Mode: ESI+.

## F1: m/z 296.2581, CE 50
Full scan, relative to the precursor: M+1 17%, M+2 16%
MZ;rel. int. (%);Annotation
55.054;40;C4H7+
57.070;65;C4H9+
67.054;36;C5H7+
69.070;28;C5H9+
70.065;100;
72.081;77;
81.070;52;C6H9+
83.060;41;
84.044;37;
86.096;74;
93.070;31;C7H9+
95.086;48;C7H11+
169.134;30;
197.129;31;
Result: Composition C18H34NO2+; not identified further. Retention 0.8 min.

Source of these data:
Species: Escherichia coli
MS platform: Thermo Orbitrap Exploris 240
Material: culture supernatant
Time: 4 h
Strain: clinical isolate
Dose: 4x MIC
Data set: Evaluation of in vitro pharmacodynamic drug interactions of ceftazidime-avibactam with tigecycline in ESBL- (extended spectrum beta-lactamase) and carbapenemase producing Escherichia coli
